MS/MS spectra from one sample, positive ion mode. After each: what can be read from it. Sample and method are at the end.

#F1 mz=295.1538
    133.101;76 "C10H13+ (C6H10O5 lost)"
    175.075;92 "C11H11O2+ (C5H12O3 lost)"
    175.112;58 "C12H15O+ (C4H8O4 lost)"
    189.091;58 "C12H13O2+ (C4H10O3 lost)"
    189.127;54 "C13H17O+ (C3H6O4 lost)"
    203.070;79
    203.107;62 "C13H15O2+ (C3H8O3 lost)"
    217.122;100 "C14H17O2+ (C2H6O3 lost)"
    235.060;75
    235.097;81 "C13H15O4+ (C3H8O lost)"
    235.132;58
    263.128;73 "C15H19O4+ (CH4O lost)"
    277.144;54 "C16H21O4+ (H2O lost)"
    295.155;76 "precursor"
Call: Ion formula C16H23O5+; adduct and structure open. tR 4.3 min.

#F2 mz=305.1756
    159.117;31 "C12H15+ (C6H10O4 lost)"
    201.127;100 "C14H17O+ (C4H8O3 lost)"
    203.107;49 "C13H15O2+ (C5H10O2 lost)"
    205.122;32 "C13H17O2+ (C5H8O2 lost)"
    227.143;31 "C16H19O+ (C2H6O3 lost)"
    229.122;58 "C15H17O2+ (C3H8O2 lost)"
    245.082;33
    245.154;43 "C16H21O2+ (C2H4O2 lost)"
    247.133;64 "C15H19O3+ (C3H6O lost)"
    257.267;43
    269.153;30 "C18H21O2+ (2 H2O lost)"
    273.085;86
    287.164;65 "C18H23O3+ (H2O lost)"
    305.174;85 "precursor"
Call: Ion formula C18H25O4+; adduct and structure open. tR 4.5 min.

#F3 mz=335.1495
    187.112;28 "C13H15O+ (C5H8O5 lost)"
    201.091;27 "C13H13O2+ (C5H10O4 lost)"
    215.071;38 "C13H11O3+ (C5H12O3 lost)"
    215.106;38 "C14H15O2+ (C4H8O4 lost)"
    229.122;45 "C15H17O2+ (C3H6O4 lost)"
    243.065;40
    257.118;47 "C16H17O3+ (C2H6O3 lost)"
    275.092;43 "C15H15O5+ (C3H8O lost)"
    275.128;39 "C16H19O4+ (C2H4O2 lost)"
    303.087;34
    303.126;36
    317.139;37 "C18H21O5+ (H2O lost)"
    317.175;38
    335.148;100 "precursor"
Call: Ion formula C18H23O6+; adduct and structure open. tR 4.1 min.

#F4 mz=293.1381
    159.080;42 "C11H11O+ (C5H10O4 lost)"
    159.117;41 "C12H15+ (C4H6O5 lost)"
    173.096;62 "C12H13O+ (C4H8O4 lost)"
    187.112;60 "C13H15O+ (C3H6O4 lost)"
    201.091;46 "C13H13O2+ (C3H8O3 lost)"
    215.107;86 "C14H15O2+ (C2H6O3 lost)"
    219.065;51 "C12H11O4+ (C4H10O lost)"
    233.081;95 "C13H13O4+ (C3H8O lost)"
    233.118;87 "C14H17O3+ (C2H4O2 lost)"
    243.102;39 "C15H15O3+ (CH6O2 lost)"
    261.076;55
    261.113;61 "C15H17O4+ (CH4O lost)"
    275.128;55 "C16H19O4+ (H2O lost)"
    293.138;100 "precursor"
Call: Ion formula C16H21O5+; adduct and structure open. tR 4.2 min.

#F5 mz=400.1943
    231.102;43
    245.117;62
    259.096;44
    273.112;74 "C16H17O4+ (C3H13NO4 lost)"
    287.128;42 "C17H19O4+ (C2H11NO4 lost)"
    291.087;44
    291.123;67 "C16H19O5+ (C3H11NO3 lost)"
    301.107;38 "C17H17O5+ (C2H13NO3 lost)"
    305.139;85 "C17H21O5+ (C2H9NO3 lost)"
    319.118;57 "C17H19O6+ (C2H11NO2 lost)"
    333.133;78 "C18H21O6+ (CH9NO2 lost)"
    333.170;46
    351.144;100 "C18H23O7+ (CH7NO lost)"
    365.159;64 "C19H25O7+ (H2O + NH3 lost)"
Call: Ion C19H30NO8+, likely [M+NH4]+ of C19H26O8; structure open. tR 4.5 min.

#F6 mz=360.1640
    205.086;54
    219.066;43
    233.081;82 "C13H13O4+ (C3H13NO4 lost)"
    237.076;49
    247.132;42 "C15H19O3+ (CH7NO5 lost)"
    251.055;54
    251.092;59 "C13H15O5+ (C3H11NO3 lost)"
    265.107;76 "C14H17O5+ (C2H9NO3 lost)"
    279.051;45
    279.087;49 "C14H15O6+ (C2H11NO2 lost)"
    293.102;74 "C15H17O6+ (CH9NO2 lost)"
    311.076;44
    311.113;100 "C15H19O7+ (CH7NO lost)"
    325.129;62 "C16H21O7+ (H2O + NH3 lost)"
Call: Ion C16H26NO8+, likely [M+NH4]+ of C16H22O8; structure open. tR 4.0 min.

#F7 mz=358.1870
    189.091;39 "C12H13O2+ (C5H15NO5 lost)"
    203.107;53
    221.117;42 "C13H17O3+ (C4H11NO4 lost)"
    231.101;71 "C14H15O3+ (C3H13NO4 lost)"
    249.076;74
    249.112;63 "C14H17O4+ (C3H11NO3 lost)"
    263.128;76 "C15H19O4+ (C2H9NO3 lost)"
    277.072;43
    277.107;51 "C15H17O5+ (C2H11NO2 lost)"
    281.138;56 "C15H21O5+ (C2H7NO2 lost)"
    291.123;78 "C16H19O5+ (CH9NO2 lost)"
    309.097;59
    309.134;100 "C16H21O6+ (CH7NO lost)"
    323.149;53 "C17H23O6+ (H2O + NH3 lost)"
Call: Ion C17H28NO7+, likely [M+NH4]+ of C17H24O7; structure open. tR 4.4 min.

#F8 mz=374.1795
    187.075;42 "C12H11O2+ (C5H17NO6 lost)"
    205.086;51 "C12H13O3+ (C5H15NO5 lost)"
    219.101;63
    233.081;53
    247.096;100 "C14H15O4+ (C3H13NO4 lost)"
    265.072;41
    265.109;80 "C14H17O5+ (C3H11NO3 lost)"
    275.093;53 "C15H15O5+ (C2H13NO3 lost)"
    279.124;83 "C15H19O5+ (C2H9NO3 lost)"
    293.103;71 "C15H17O6+ (C2H11NO2 lost)"
    307.119;87 "C16H19O6+ (CH9NO2 lost)"
    307.155;49
    325.129;91 "C16H21O7+ (CH7NO lost)"
    325.166;75
Call: Ion C17H28NO8+, likely [M+NH4]+ of C17H24O8; structure open. tR 4.3 min.

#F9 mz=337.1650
    189.091;63 "C12H13O2+ (C6H12O4 lost)"
    217.086;94 "C13H13O3+ (C5H12O3 lost)"
    217.122;63
    235.133;92 "C14H19O3+ (C4H6O3 lost)"
    245.081;79
    245.117;62 "C15H17O3+ (C3H8O3 lost)"
    259.097;56 "C15H15O4+ (C3H10O2 lost)"
    259.133;100 "C16H19O3+ (C2H6O3 lost)"
    277.108;55 "C15H17O5+ (C3H8O lost)"
    277.144;61 "C16H21O4+ (C2H4O2 lost)"
    305.103;61
    305.139;65 "C17H21O5+ (CH4O lost)"
    319.155;78 "C18H23O5+ (H2O lost)"
    337.164;87 "precursor"
Call: Ion formula C18H25O6+; adduct and structure open. tR 4.3 min.

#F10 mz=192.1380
    91.055;4 "C7H7+ (piece *c1cccc(C)c1)"
    100.076;14 "C5H10NO+ (piece *C(=O)N(CC)CC)"
    109.065;2
    119.049;88 "C8H7O+ (piece *C(=O)c1cccc(C)c1)"
    192.138;100 "precursor"
Call: C12H17NO, seen as [M+H]+; assigned to DEET, CCN(CC)C(=O)c1cccc(C)c1. Likely class: Benzene and substituted derivatives. tR 4.5 min.
Chance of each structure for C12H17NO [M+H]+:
  0.94 DEET, CCN(CC)C(=O)c1cccc(C)c1
  0.06 something else

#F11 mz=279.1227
    149.096;55 "C10H13O+ (C5H6O4 lost)"
    159.080;61 "C11H11O+ (C4H8O4 lost)"
    173.096;59 "C12H13O+ (C3H6O4 lost)"
    187.112;46 "C13H15O+ (C2H4O4 lost)"
    191.106;50 "C12H15O2+ (C3H4O3 lost)"
    201.091;66 "C13H13O2+ (C2H6O3 lost)"
    201.127;50 "C14H17O+ (CH2O4 lost)"
    219.066;85 "C12H11O4+ (C3H8O lost)"
    219.100;91
    219.136;47
    233.117;45 "C14H17O3+ (CH2O2 lost)"
    247.060;69
    247.097;100 "C14H15O4+ (CH4O lost)"
    279.122;98 "precursor"
Call: Ion formula C15H19O5+; adduct and structure open. tR 4.1 min.

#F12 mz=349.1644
    211.113;31 "C15H15O+ (C4H10O5 lost)"
    215.107;38 "C14H15O2+ (C5H10O4 lost)"
    229.122;47 "C15H17O2+ (C4H8O4 lost)"
    257.080;42
    257.118;34 "C16H17O3+ (C3H8O3 lost)"
    271.097;34 "C16H15O4+ (C3H10O2 lost)"
    271.133;45 "C17H19O3+ (C2H6O3 lost)"
    289.108;33 "C16H17O5+ (C3H8O lost)"
    289.144;44 "C17H21O4+ (C2H4O2 lost)"
    317.103;34
    317.139;41 "C18H21O5+ (CH4O lost)"
    331.154;34 "C19H23O5+ (H2O lost)"
    331.191;43
    349.164;100 "precursor"
Call: Ion formula C19H25O6+; adduct and structure open. tR 4.5 min.

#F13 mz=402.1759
    219.102;47 "C13H15O3+ (C5H13NO6 lost)"
    233.081;63
    247.096;75
    261.076;57
    275.092;100 "C15H15O5+ (C3H13NO4 lost)"
    293.103;82 "C15H17O6+ (C3H11NO3 lost)"
    303.087;55 "C16H15O6+ (C2H13NO3 lost)"
    307.118;85 "C16H19O6+ (C2H9NO3 lost)"
    321.097;63 "C16H17O7+ (C2H11NO2 lost)"
    335.113;74 "C17H19O7+ (CH9NO2 lost)"
    335.149;70
    353.123;90 "C17H21O8+ (CH7NO lost)"
    367.138;54 "C18H23O8+ (H2O + NH3 lost)"
    367.176;54
Call: Ion C18H28NO9+, likely [M+NH4]+ of C18H24O9; structure open. tR 4.1 min.

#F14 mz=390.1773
    203.071;55 "C12H11O3+ (C5H17NO6 lost)"
    221.081;63
    231.065;50
    235.097;59
    245.081;43 "C14H13O4+ (C3H15NO5 lost)"
    249.076;76
    263.092;100 "C14H15O5+ (C3H13NO4 lost)"
    277.108;45 "C15H17O5+ (C2H11NO4 lost)"
    281.102;66 "C14H17O6+ (C3H11NO3 lost)"
    291.087;70 "C15H15O6+ (C2H13NO3 lost)"
    295.118;60 "C15H19O6+ (C2H9NO3 lost)"
    309.097;76 "C15H17O7+ (C2H11NO2 lost)"
    323.113;80 "C16H19O7+ (CH9NO2 lost)"
    341.123;76 "C16H21O8+ (CH7NO lost)"
Call: Ion C17H28NO9+, likely [M+NH4]+ of C17H24O9; structure open. tR 4.2 min.

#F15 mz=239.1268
    105.034;100 "C7H5O+ (C6H14O3 lost)"
    105.070;6 "C8H9+ (C5H10O4 lost)"
    119.086;10 "C9H11+ (C4H8O4 lost)"
    123.081;8 "C8H11O+ (C5H8O3 lost)"
    133.101;10 "C10H13+ (C3H6O4 lost)"
    151.075;10 "C9H11O2+ (C4H8O2 lost)"
    161.096;12 "C11H13O+ (C2H6O3 lost)"
    163.075;80 "C10H11O2+ (C3H8O2 lost)"
    165.091;9 "C10H13O2+ (C3H6O2 lost)"
    179.071;14 "C10H11O3+ (C3H8O lost)"
    179.107;22 "C11H15O2+ (C2H4O2 lost)"
    207.102;16 "C12H15O3+ (CH4O lost)"
    221.118;6 "C13H17O3+ (H2O lost)"
    239.127;10 "precursor"
Call: Ion formula C13H19O4+; adduct and structure open. tR 4.5 min.

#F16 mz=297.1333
    159.080;54 "C11H11O+ (C4H10O5 lost)"
    163.075;60 "C10H11O2+ (C5H10O4 lost)"
    177.055;60 "C10H9O3+ (C5H12O3 lost)"
    177.091;79 "C11H13O2+ (C4H8O4 lost)"
    191.070;55 "C11H11O3+ (C4H10O3 lost)"
    191.106;70 "C12H15O2+ (C3H6O4 lost)"
    205.050;68
    205.086;99 "C12H13O3+ (C3H8O3 lost)"
    219.102;100 "C13H15O3+ (C2H6O3 lost)"
    237.074;56
    237.111;59
    238.217;53
    265.108;65 "C14H17O5+ (CH4O lost)"
    297.133;65 "precursor"
Call: Ion formula C15H21O6+; adduct and structure open. tR 4.0 min.

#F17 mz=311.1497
    173.096;34 "C12H13O+ (C4H10O5 lost)"
    187.112;34 "C13H15O+ (C3H8O5 lost)"
    191.070;38 "C11H11O3+ (C5H12O3 lost)"
    191.107;41 "C12H15O2+ (C4H8O4 lost)"
    205.122;45 "C13H17O2+ (C3H6O4 lost)"
    215.107;44 "C14H15O2+ (C2H8O4 lost)"
    219.065;48
    219.101;44 "C13H15O3+ (C3H8O3 lost)"
    233.117;100 "C14H17O3+ (C2H6O3 lost)"
    251.128;28 "C14H19O4+ (C2H4O2 lost)"
    261.112;38 "C15H17O4+ (CH6O2 lost)"
    265.143;65 "C15H21O4+ (CH2O2 lost)"
    279.123;30 "C15H19O5+ (CH4O lost)"
    311.149;35 "precursor"
Call: Ion C16H23O6+, likely [M+H]+ of C16H22O6; structure open. tR 4.1 min.

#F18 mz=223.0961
    93.070;21 "C7H9+ (C5H6O4 lost)"
    107.086;47 "C8H11+ (C4H4O4 lost)"
    121.065;28 "C8H9O+ (C4H6O3 lost)"
    135.081;91 "C9H11O+ (C3H4O3 lost)"
    149.060;20 "C9H9O2+ (C3H6O2 lost)"
    149.096;31 "C10H13O+ (C2H2O3 lost)"
    163.075;100 "C10H11O2+ (C2H4O2 lost)"
    163.112;34
    177.127;20
    191.070;32 "C11H11O3+ (CH4O lost)"
    191.106;31
    195.102;32 "C11H15O3+ (CO lost)"
    205.122;27
    223.096;34 "precursor"
Call: Ion formula C12H15O4+; adduct and structure open. tR 4.1 min.

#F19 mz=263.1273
    157.101;22 "C12H13+ (C3H6O4 lost)"
    161.096;20 "C11H13O+ (C4H6O3 lost)"
    175.075;23 "C11H11O2+ (C4H8O2 lost)"
    175.112;23 "C12H15O+ (C3H4O3 lost)"
    189.055;38 "C11H9O3+ (C4H10O lost)"
    189.091;23 "C12H13O2+ (C3H6O2 lost)"
    203.070;45 "C12H11O3+ (C3H8O lost)"
    203.107;52 "C13H15O2+ (C2H4O2 lost)"
    203.143;20
    217.122;25 "C14H17O2+ (CH2O2 lost)"
    231.065;43
    231.101;23 "C14H15O3+ (CH4O lost)"
    245.117;31 "C15H17O3+ (H2O lost)"
    263.128;100 "precursor"
Call: Ion formula C15H19O4+; adduct and structure open. tR 4.4 min.

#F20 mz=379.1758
    199.112;44 "C14H15O+ (C6H12O6 lost)"
    213.091;40 "C14H13O2+ (C6H14O5 lost)"
    213.127;40 "C15H17O+ (C5H10O6 lost)"
    227.107;56 "C15H15O2+ (C5H12O5 lost)"
    241.122;53 "C16H17O2+ (C4H10O5 lost)"
    255.138;47 "C17H19O2+ (C3H8O5 lost)"
    259.096;48 "C15H15O4+ (C5H12O3 lost)"
    259.133;40 "C16H19O3+ (C4H8O4 lost)"
    283.133;47 "C18H19O3+ (C2H8O4 lost)"
    287.092;56
    287.128;56 "C17H19O4+ (C3H8O3 lost)"
    301.144;71 "C18H21O4+ (C2H6O3 lost)"
    347.150;51 "C19H23O6+ (CH4O lost)"
    379.174;100 "precursor"
Call: Ion C20H27O7+, likely [M+H]+ of C20H26O7; structure open. tR 4.4 min.

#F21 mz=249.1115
    145.101;45 "C11H13+ (C3H4O4 lost)"
    147.081;43 "C10H11O+ (C4H6O3 lost)"
    161.060;57 "C10H9O2+ (C4H8O2 lost)"
    161.096;90 "C11H13O+ (C3H4O3 lost)"
    175.075;46 "C11H11O2+ (C3H6O2 lost)"
    175.111;43 "C12H15O+ (C2H2O3 lost)"
    189.055;89 "C11H9O3+ (C3H8O lost)"
    189.091;90 "C12H13O2+ (C2H4O2 lost)"
    189.127;58
    203.143;46
    217.050;39
    231.102;41 "C14H15O3+ (H2O lost)"
    231.138;89
    249.112;100 "precursor"
Call: Ion formula C14H17O4+; adduct and structure open. tR 4.0 min.

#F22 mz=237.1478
    107.086;8 "C8H11+ (C6H10O3 lost)"
    121.065;9 "C8H9O+ (C6H12O2 lost)"
    131.086;9 "C10H11+ (C4H10O3 lost)"
    135.081;12 "C9H11O+ (C5H10O2 lost)"
    149.096;11 "C10H13O+ (C4H8O2 lost)"
    159.117;28 "C12H15+ (C2H6O3 lost)"
    163.075;15 "C10H11O2+ (C4H10O lost)"
    177.055;12
    177.091;18 "C11H13O2+ (C3H8O lost)"
    177.127;12 "C12H17O+ (C2H4O2 lost)"
    181.086;15 "C10H13O3+ (C4H8 lost)"
    205.086;8
    219.138;13 "C14H19O2+ (H2O lost)"
    237.148;100 "precursor"
Call: Ion formula C14H21O3+; adduct and structure open. tR 4.2 min.

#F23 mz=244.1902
    81.071;11 "C6H9+ (C7H17NO3 lost)"
    95.086;9 "C7H11+ (C6H15NO3 lost)"
    97.102;7 "C7H13+ (C6H13NO3 lost)"
    107.086;11 "C8H11+ (C5H15NO3 lost)"
    121.101;11 "C9H13+ (C4H13NO3 lost)"
    149.096;16 "C10H13O+ (C3H13NO2 lost)"
    163.148;19 "C12H19+ (CH7NO3 lost)"
    177.091;14
    180.175;34 "C12H22N+ (CH2O2 + H2O lost)"
    181.123;10 "C11H17O2+ (C2H9NO lost)"
    195.101;7
    208.170;14 "C13H22NO+ (2 H2O lost)"
    209.117;8
    226.180;100 "C13H24NO2+ (H2O lost)"
Call: Ion C13H26NO3+, likely [M+H]+ of C13H25NO3; structure open. tR 4.3 min.
Chance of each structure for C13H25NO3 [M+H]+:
  0.21 13-amino-13-oxotridecanoic acid, NC(=O)CCCCCCCCCCCC(=O)O (in silico)
  0.79 something else

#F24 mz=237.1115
    107.086;31 "C8H11+ (C5H6O4 lost)"
    131.086;33 "C10H11+ (C3H6O4 lost)"
    135.081;46 "C9H11O+ (C4H6O3 lost)"
    149.060;40 "C9H9O2+ (C4H8O2 lost)"
    149.096;60 "C10H13O+ (C3H4O3 lost)"
    163.075;57 "C10H11O2+ (C3H6O2 lost)"
    163.112;34 "C11H15O+ (C2H2O3 lost)"
    177.055;51 "C10H9O3+ (C3H8O lost)"
    177.091;100 "C11H13O2+ (C2H4O2 lost)"
    177.127;38
    191.107;39 "C12H15O2+ (CH2O2 lost)"
    205.086;46 "C12H13O3+ (CH4O lost)"
    219.138;47
    237.112;86 "precursor"
Call: Ion formula C13H17O4+; adduct and structure open. tR 4.2 min.

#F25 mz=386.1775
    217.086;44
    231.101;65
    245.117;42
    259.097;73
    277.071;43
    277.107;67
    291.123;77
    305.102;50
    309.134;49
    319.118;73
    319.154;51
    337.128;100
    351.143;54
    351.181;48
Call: Unassigned. tR 4.3 min.

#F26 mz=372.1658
    217.087;59
    245.081;55 "C14H13O4+ (C3H13NO4 lost)"
    259.132;57 "C16H19O3+ (CH7NO5 lost)"
    263.092;72 "C14H15O5+ (C3H11NO3 lost)"
    277.107;79 "C15H17O5+ (C2H9NO3 lost)"
    277.144;50 "C16H21O4+ (CH5NO4 lost)"
    295.118;50 "C15H19O6+ (C2H7NO2 lost)"
    305.102;76 "C16H17O6+ (CH9NO2 lost)"
    305.139;73
    319.154;55
    323.113;100 "C16H19O7+ (CH7NO lost)"
    323.149;50
    337.128;72 "C17H21O7+ (H2O + NH3 lost)"
    337.165;86
Call: Ion C17H26NO8+, likely [M+NH4]+ of C17H22O8; structure open. tR 4.0 min.

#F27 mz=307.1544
    83.050;40 "C5H7O+"
    173.096;38 "C12H13O+ (C5H10O4 lost)"
    187.075;33 "C12H11O2+ (C5H12O3 lost)"
    187.112;47 "C13H15O+ (C4H8O4 lost)"
    215.106;39 "C14H15O2+ (C3H8O3 lost)"
    229.087;37 "C14H13O3+ (C3H10O2 lost)"
    229.122;50 "C15H17O2+ (C2H6O3 lost)"
    247.060;39
    247.097;41 "C14H15O4+ (C3H8O lost)"
    247.133;47 "C15H19O3+ (C2H4O2 lost)"
    275.055;35
    275.129;36 "C16H19O4+ (CH4O lost)"
    289.144;44 "C17H21O4+ (H2O lost)"
    307.154;100 "precursor"
Call: Ion formula C17H23O5+; adduct and structure open. tR 4.3 min.

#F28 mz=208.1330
    79.055;2
    84.960;43
    100.076;10 "C5H10NO+ (C7H8O lost)"
    102.971;5
    107.049;2
    120.089;2
    125.986;10
    135.044;91 "C8H7O2+ (C4H11N lost)"
    143.997;8
    148.084;2
    148.120;2
    208.133;100 "precursor"
Call: Ion formula C12H18NO2+; adduct and structure open. Likely class: Benzene and substituted derivatives. tR 4.5 min.

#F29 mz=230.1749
    81.071;6 "C6H9+ (C6H15NO3 lost)"
    93.070;6 "C7H9+ (C5H15NO3 lost)"
    95.086;6 "C7H11+ (C5H13NO3 lost)"
    97.065;7 "C6H9O+ (C6H15NO2 lost)"
    107.086;10 "C8H11+ (C4H13NO3 lost)"
    121.101;5 "C9H13+ (C3H11NO3 lost)"
    135.117;40 "C10H15+ (C2H9NO3 lost)"
    145.101;4
    152.143;20 "C10H18N+ (C2H6O3 lost)"
    153.127;24 "C10H17O+ (C2H7NO2 lost)"
    163.112;7 "C11H15O+ (CH9NO2 lost)"
    170.154;7 "C10H20NO+ (C2H4O2 lost)"
    180.138;15 "C11H18NO+ (CH6O2 lost)"
    198.149;100 "C11H20NO2+ (CH4O lost)"
Call: Ion C12H24NO3+, likely [M+H]+ of C12H23NO3; structure open. Likely class: Fatty Acyls. tR 4.4 min.

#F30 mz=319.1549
    199.112;30 "C14H15O+ (C4H8O4 lost)"
    227.070;29
    227.106;27 "C15H15O2+ (C3H8O3 lost)"
    241.086;25 "C15H13O3+ (C3H10O2 lost)"
    241.122;36 "C16H17O2+ (C2H6O3 lost)"
    259.060;27
    259.098;41 "C15H15O4+ (C3H8O lost)"
    259.135;37 "C16H19O3+ (C2H4O2 lost)"
    273.150;24 "C17H21O3+ (CH2O2 lost)"
    287.094;31
    287.130;28 "C17H19O4+ (CH4O lost)"
    301.145;28 "C18H21O4+ (H2O lost)"
    301.181;28
    319.155;100 "precursor"
Call: Ion formula C18H23O5+; adduct and structure open. tR 4.4 min.

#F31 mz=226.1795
    81.070;32 "C6H9+ (C7H15NO2 lost)"
    83.086;24 "C6H11+ (C7H13NO2 lost)"
    95.086;28 "C7H11+ (C6H13NO2 lost)"
    97.102;16 "C7H13+ (C6H11NO2 lost)"
    107.086;26 "C8H11+ (C5H13NO2 lost)"
    121.102;24 "C9H13+ (C4H11NO2 lost)"
    124.076;42 "C7H10NO+ (C6H14O lost)"
    163.148;37 "C12H19+ (CH5NO2 lost)"
    166.095;16
    166.123;83 "C10H16NO+ (C3H8O lost)"
    180.175;89 "C12H22N+ (CH2O2 lost)"
    181.159;17 "C12H21O+ (CH3NO lost)"
    208.170;18 "C13H22NO+ (H2O lost)"
    226.180;100 "precursor"
Call: Ion formula C13H24NO2+; adduct and structure open. tR 4.3 min.

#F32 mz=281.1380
    161.060;78 "C10H9O2+ (C5H12O3 lost)"
    161.096;52 "C11H13O+ (C4H8O4 lost)"
    175.112;47 "C12H15O+ (C3H6O4 lost)"
    189.055;56
    189.091;52 "C12H13O2+ (C3H8O3 lost)"
    203.107;93 "C13H15O2+ (C2H6O3 lost)"
    207.101;72 "C12H15O3+ (C3H6O2 lost)"
    221.081;78 "C12H13O4+ (C3H8O lost)"
    221.117;79 "C13H17O3+ (C2H4O2 lost)"
    235.133;38 "C14H19O3+ (CH2O2 lost)"
    249.076;47
    249.113;55 "C14H17O4+ (CH4O lost)"
    263.128;54 "C15H19O4+ (H2O lost)"
    281.139;100 "precursor"
Call: Ion formula C15H21O5+; adduct and structure open. tR 4.0 min.

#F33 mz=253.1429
    105.070;65 "C8H9+ (C6H12O4 lost)"
    107.086;55 "C8H11+ (C6H10O4 lost)"
    119.086;74 "C9H11+ (C5H10O4 lost)"
    133.101;91 "C10H13+ (C4H8O4 lost)"
    147.117;57 "C11H15+ (C3H6O4 lost)"
    161.096;66 "C11H13O+ (C3H8O3 lost)"
    165.091;55 "C10H13O2+ (C4H8O2 lost)"
    175.112;89 "C12H15O+ (C2H6O3 lost)"
    179.107;59 "C11H15O2+ (C3H6O2 lost)"
    193.086;100 "C11H13O3+ (C3H8O lost)"
    193.122;88 "C12H17O2+ (C2H4O2 lost)"
    221.117;77 "C13H17O3+ (CH4O lost)"
    235.133;64 "C14H19O3+ (H2O lost)"
    253.144;87 "precursor"
Call: Ion C14H21O4+, likely [M+H]+ of C14H20O4; structure open. tR 4.5 min.

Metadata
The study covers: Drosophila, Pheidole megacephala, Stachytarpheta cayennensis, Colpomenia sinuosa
Mass spectrometer: Q Exactive
Sample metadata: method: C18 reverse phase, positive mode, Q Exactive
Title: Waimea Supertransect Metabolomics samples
